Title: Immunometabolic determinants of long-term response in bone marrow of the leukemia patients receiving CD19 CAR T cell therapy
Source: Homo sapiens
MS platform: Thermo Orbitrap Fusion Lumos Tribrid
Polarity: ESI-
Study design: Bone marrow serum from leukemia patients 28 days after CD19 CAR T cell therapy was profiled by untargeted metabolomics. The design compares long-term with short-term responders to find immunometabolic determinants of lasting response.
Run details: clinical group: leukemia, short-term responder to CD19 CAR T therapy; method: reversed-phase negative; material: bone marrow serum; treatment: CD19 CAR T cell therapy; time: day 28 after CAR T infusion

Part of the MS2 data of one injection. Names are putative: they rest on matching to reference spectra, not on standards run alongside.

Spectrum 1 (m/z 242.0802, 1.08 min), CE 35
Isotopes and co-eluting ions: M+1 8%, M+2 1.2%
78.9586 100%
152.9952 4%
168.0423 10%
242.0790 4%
Composition C7H17NO6P-; not identified further. Class: Organic phosphoric acids and derivatives.
Peak formulas, by exact mass: 242.0790 precursor; 168.0423 C4H11NO4P- (C3H6O2 lost); 152.9952 C3H6O5P- (C4H11NO lost); 78.9586 O3P-

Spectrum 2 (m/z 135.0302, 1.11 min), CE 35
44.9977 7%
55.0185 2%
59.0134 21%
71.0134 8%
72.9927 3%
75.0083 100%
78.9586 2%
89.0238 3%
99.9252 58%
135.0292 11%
Composition C4H7O5-; not identified further.
Peak formulas, by exact mass: 135.0292 precursor; 75.0083 C2H3O3- (C2H4O2 lost); 71.0134 C3H3O2- (CH2O2 + H2O lost); 59.0134 C2H3O2- (C2H4O3 lost); 44.9977 CHO2- (C3H6O3 lost)

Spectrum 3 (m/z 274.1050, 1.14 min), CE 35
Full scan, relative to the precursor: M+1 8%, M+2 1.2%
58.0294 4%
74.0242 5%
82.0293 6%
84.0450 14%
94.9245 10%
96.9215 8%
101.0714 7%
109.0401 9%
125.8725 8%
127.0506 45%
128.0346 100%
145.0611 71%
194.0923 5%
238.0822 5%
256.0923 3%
Composition C10H16N3O6-; not identified further. Class: Carboxylic acids and derivatives.
Peak formulas, by exact mass: 238.0822 C10H12N3O4- (2 H2O lost); 194.0923 C9H12N3O2- (CH4O4 lost); 145.0611 C5H9N2O3-; 128.0346 C5H6NO3-; 127.0506 C5H7N2O2-; 109.0401 C5H5N2O-; 101.0714 C4H9N2O-; 84.0450 C4H6NO-; 82.0293 C4H4NO-; 74.0242 C2H4NO2-

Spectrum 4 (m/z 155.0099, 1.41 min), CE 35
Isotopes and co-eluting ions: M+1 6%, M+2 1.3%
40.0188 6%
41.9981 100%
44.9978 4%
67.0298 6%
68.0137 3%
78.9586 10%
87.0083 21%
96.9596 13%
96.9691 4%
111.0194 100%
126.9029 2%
Neutral formula C5H4N2O4 ([M-H]-); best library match Orotic acid, SMILES O=C(O)c1cc(O)nc(O)n1. Class: Organoheterocyclic compounds > Diazines.
Peak formulas, by exact mass: 111.0194 C4H3N2O2- (CO2 lost); 68.0137 C3H2NO- (C2HNO3 lost); 67.0298 C3H3N2- (C2O4 lost); 41.9981 CNO-; 40.0188 C2H2N-

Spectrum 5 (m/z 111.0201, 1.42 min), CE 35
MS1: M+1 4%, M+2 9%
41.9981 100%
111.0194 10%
Composition C4H3N2O2-; not identified further. Another ion of the same compound would help confirm this.
Peak formulas, by exact mass: 111.0194 precursor; 41.9981 CNO- (C3H3NO lost)
